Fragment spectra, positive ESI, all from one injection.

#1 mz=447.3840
83.049 1 C5H7O+
121.065 2 C8H9O+
125.062 1
137.059 2 C8H9O2+
138.063 1
139.075 4 C8H11O2+
169.085 1 C9H13O3+
179.070 4 C10H11O3+
180.074 2
181.085 6 C10H13O3+
393.348 1
411.361 2 C29H47O+ (loss of 2 H2O)
429.366 2
447.382 100 precursor
Annotation: C29H51O3+; most likely C29H50O3 as [M+H]+. No structure assigned. Observed at 15.8 min.
Candidates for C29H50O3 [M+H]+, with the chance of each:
- 0.08 Cc1c(O)c(C)c2c(c1CO)OC(C)(CCCC(C)CCCC(C)CCCC(C)C)CC2
- 0.05 CC1=C(C)C2=C(CCC(C)(CCCC(C)CCCC(C)CCCC(C)C)O2)C(C)(O)C1=O
- 0.87 other

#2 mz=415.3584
149.096 10 C10H13O+
151.076 100 C9H11O2+
152.078 6
161.096 4 C11H13O+
163.076 6 C10H11O2+
177.091 14 C11H13O2+
187.112 4
191.107 20 C12H15O2+
205.123 10 C13H17O2+
219.138 5 C14H19O2+ (loss of C14H28)
275.200 4
289.216 3
397.348 4
415.358 94 precursor
Annotation: The ion is C28H47O2+. Observed at 15.6 min.

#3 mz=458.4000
95.085 7 C7H11+
109.101 8 C8H13+
149.132 5
191.180 5 C14H23+
205.195 26 C15H25+
217.195 7 C16H25+
223.169 5 C14H23O2+
231.210 9 C17H27+
237.184 6 C15H25O2+
423.359 8
440.362 10
441.373 100 C30H49O2+ (loss of NH3)
442.377 22
458.398 8 precursor
Annotation: The ion is C30H52NO2+. Observed at 16.0 min.

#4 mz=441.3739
95.086 8 C7H11+
109.101 11 C8H13+
121.101 5
149.132 5
167.107 6 C10H15O2+
205.195 31 C15H25+
217.195 9 C16H25+
223.169 7 C14H23O2+
231.211 13 C17H27+
237.184 10 C15H25O2+
245.227 9 C18H29+ (loss of C12H20O2)
317.247 6 C21H33O2+ (loss of C9H16)
345.279 6 C23H37O2+ (loss of C7H12)
441.373 100 precursor
Annotation: The ion is C30H49O2+. Observed at 16.0 min.

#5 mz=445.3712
95.086 5 C7H11+
97.102 6 C7H13+
111.117 7 C8H15+
139.076 40 C8H11O2+
149.133 7
163.148 9
165.055 6 C9H9O3+
165.091 8 C10H13O2+
193.087 18 C11H13O3+
289.289 25 C21H37+ (loss of C8H12O3)
307.300 35 C21H39O+ (loss of C8H10O2)
417.373 7 C28H49O2+ (loss of CO)
427.357 12 C29H47O2+ (loss of H2O)
445.370 100 precursor
Annotation: The ion is C29H49O3+. Observed at 15.7 min.

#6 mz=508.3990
135.044 9 C8H7O2+
167.071 10 C9H11O3+
195.064 7
213.076 14 C10H13O5+
307.304 5
343.302 7
441.338 28 C29H45O3+ (loss of CH9NO2)
455.351 12 C30H47O3+ (loss of 2 H2O + NH3)
459.351 9
473.362 46 C30H49O4+ (loss of H2O + NH3)
474.363 9
491.372 100 C30H51O5+ (loss of NH3)
491.447 4
492.374 11
Annotation: C30H54NO5+; most likely C30H50O5 as [M+NH4]+. No structure assigned. Observed at 15.8 min.

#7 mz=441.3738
95.085 11 C7H11+
109.101 15 C8H13+
121.101 15
151.147 10 C11H19+
193.159 18 C13H21O+
203.179 9 C15H23+
205.195 40 C15H25+
211.168 14 C13H23O2+
217.194 9 C16H25+
223.170 20 C14H23O2+
231.211 47 C17H27+
245.226 32 C18H29+ (loss of C12H20O2)
423.363 25 C30H47O+ (loss of H2O)
441.373 100 precursor
Annotation: The ion is C30H49O2+. Observed at 15.7 min.

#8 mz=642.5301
109.102 8 C8H13+
155.105 5
227.128 9 C12H19O4+
229.143 18 C12H21O4+
269.176 4 C15H25O4+
277.215 16 C18H29O2+
313.273 52 C19H37O3+
314.277 6
351.252 26 C21H35O4+
467.374 100 C28H51O5+ (loss of C9H21NO2)
468.375 13
507.404 28
508.407 5
589.484 15 C37H65O5+ (loss of 2 H2O + NH3)
Annotation: C37H72NO7+; most likely C37H68O7 as [M+NH4]+. No structure assigned. Observed at 16.0 min.

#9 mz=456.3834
95.085 13 C7H11+
135.117 10
149.132 10
189.163 12 C14H21+
191.178 16 C14H23+
205.194 25 C15H25+
231.210 11 C17H27+
421.346 59 C30H45O+ (loss of H2O + NH3)
422.352 12
439.355 100 C30H47O2+ (loss of NH3)
439.403 17
440.360 15
441.374 45
456.384 65 precursor
Annotation: The ion is C30H50NO2+. Observed at 16.0 min.

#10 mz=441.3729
95.086 7 C7H11+
109.101 12 C8H13+
123.116 5
137.132 6 C10H17+
149.132 5
191.178 8
203.180 7 C15H23+
205.195 32 C15H25+
217.195 8 C16H25+
223.172 11
231.211 8 C17H27+
245.226 14 C18H29+ (loss of C12H20O2)
271.245 5
441.372 100 precursor
Annotation: The ion is C30H49O2+. Co-elutes with scan 9, which gives this ion as a fragment: possibly formed in the source. Observed at 16.0 min.

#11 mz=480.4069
111.117 4
139.076 17 C8H11O2+
149.133 3
163.148 4
193.086 9 C11H13O3+
289.289 14 C21H37+ (loss of C8H17NO4)
307.300 17 C21H39O+ (loss of C8H15NO3)
427.357 6 C29H47O2+ (loss of 2 H2O + NH3)
445.370 100 C29H49O3+ (loss of H2O + NH3)
446.372 15
Annotation: C29H54NO4+; most likely C29H50O4 as [M+NH4]+. No structure assigned. Observed at 15.7 min.

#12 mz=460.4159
95.085 6 C7H11+
109.101 9 C8H13+
123.117 8
137.133 11 C10H17+
149.132 5
179.179 13 C13H23+
191.180 6 C14H23+
205.195 13 C15H25+
219.211 5 C16H27+
249.186 5 C16H25O2+
263.200 17 C17H27O2+ (loss of C13H27N)
443.389 100 C30H51O2+ (loss of NH3)
444.392 25
460.416 6 precursor
Annotation: The ion is C30H54NO2+. Observed at 15.9 min.

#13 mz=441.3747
95.086 5 C7H11+
109.101 6 C8H13+
121.100 4
135.116 3
149.132 3
205.195 19 C15H25+
217.195 7 C16H25+
223.169 6 C14H23O2+
231.211 9 C17H27+
237.185 7 C15H25O2+
245.226 8 C18H29+ (loss of C12H20O2)
317.247 4 C21H33O2+ (loss of C9H16)
345.278 4 C23H37O2+ (loss of C7H12)
441.374 100 precursor
Annotation: The ion is C30H49O2+. Observed at 16.0 min.

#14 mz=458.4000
95.086 6 C7H11+
109.101 9 C8H13+
167.106 4
205.194 27 C15H25+
217.195 7 C16H25+
223.169 7 C14H23O2+
231.210 11 C17H27+
237.184 8 C15H25O2+
245.225 5
299.271 4
423.359 7
441.373 100 C30H49O2+ (loss of NH3)
442.375 23
458.399 6 precursor
Annotation: The ion is C30H52NO2+. Observed at 16.0 min.

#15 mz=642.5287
109.103 12
151.111 6
161.132 6
167.107 7 C10H15O2+
191.179 6 C14H23+
227.126 12
229.144 11 C12H21O4+
259.206 10 C18H27O+
277.216 17 C18H29O2+
313.274 58 C19H37O3+
351.252 32 C21H35O4+
467.374 100 C28H51O5+ (loss of C9H21NO2)
468.377 12
589.483 20 C37H65O5+ (loss of 2 H2O + NH3)
Annotation: C37H72NO7+; most likely C37H68O7 as [M+NH4]+. No structure assigned. Observed at 15.8 min.

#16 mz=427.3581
95.085 3 C7H11+
109.102 3
111.119 4
123.117 3
135.120 3
147.116 3
173.095 4 C12H13O+
175.111 3 C12H15O+
191.175 3
269.192 5
367.337 3 C27H43+ (loss of C2H4O2)
399.357 3
409.346 15 C29H45O+ (loss of H2O)
427.358 100 precursor
Annotation: The ion is C29H47O2+. Observed at 15.8 min.
Candidates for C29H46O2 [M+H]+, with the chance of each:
- 0.15 CC(C)=CCCC(C)C1CCC2C3=C(CCC21C)C1(C)CCC(O)C(C)(C=O)C1CC3
- 0.07 CC(C)=CCCC(C)C1CCC2C3CC=C4C(C)(C)C(=O)C(O)CC4(C)C3CCC12C
- 0.78 other

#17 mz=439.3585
109.101 6 C8H13+
121.101 4
123.116 5
135.118 5
137.132 7 C10H17+
175.148 5
191.178 8 C14H23+
205.196 11 C15H25+
217.195 5 C16H25+
221.153 7 C14H21O2+
247.169 8 C16H23O2+ (loss of C14H24)
275.200 6 C18H27O2+ (loss of C12H20)
421.345 17 C30H45O+ (loss of H2O)
439.356 100 precursor
Annotation: The ion is C30H47O2+. Observed at 15.9 min.

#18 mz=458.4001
95.086 5 C7H11+
109.101 7 C8H13+
121.100 12
167.107 9 C10H15O2+
193.161 6
205.195 22 C15H25+
223.169 8 C14H23O2+
231.210 14 C17H27+
245.226 31 C18H29+
405.352 7 C30H45+ (loss of 2 H2O + NH3)
423.363 22 C30H47O+ (loss of H2O + NH3)
440.359 7
441.373 100 C30H49O2+ (loss of NH3)
442.378 19
Annotation: The ion is C30H52NO2+. Observed at 15.7 min.

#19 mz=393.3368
127.041 8
183.102 37 C10H15O3+
197.116 24 C11H17O3+ (loss of C14H28)
211.132 26 C12H19O3+ (loss of C13H26)
225.149 33 C13H21O3+ (loss of C12H24)
239.164 37 C14H23O3+ (loss of C11H22)
253.179 56 C15H25O3+ (loss of C10H20)
267.195 51 C16H27O3+ (loss of C9H18)
281.211 50 C17H29O3+ (loss of C8H16)
295.227 38 C18H31O3+ (loss of C7H14)
309.241 30
323.259 24 C20H35O3+ (loss of C5H10)
337.270 25
393.336 100 precursor
Annotation: The ion is C25H45O3+. Observed at 15.7 min.

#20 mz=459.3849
165.091 81 C10H13O2+
177.090 21 C11H13O2+
191.107 19 C12H15O2+
203.107 61 C13H15O2+
205.195 16 C15H25+
217.123 15 C14H17O2+
231.137 23 C15H19O2+
235.133 46 C14H19O3+
427.358 100 C29H47O2+ (loss of CH4O)
428.361 25
441.372 39 C30H49O2+ (loss of H2O)
442.375 28
443.388 51
459.384 82 precursor
Annotation: The ion is best explained as C30H51O3+. Observed at 16.0 min.

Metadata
Source given for the study: eudicotyledons
Instrument: Maxis II q-TOF
Preparation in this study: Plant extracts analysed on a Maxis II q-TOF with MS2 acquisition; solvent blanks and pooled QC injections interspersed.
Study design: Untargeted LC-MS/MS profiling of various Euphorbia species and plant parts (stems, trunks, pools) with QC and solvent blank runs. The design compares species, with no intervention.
Study: Various plant parts
Accession: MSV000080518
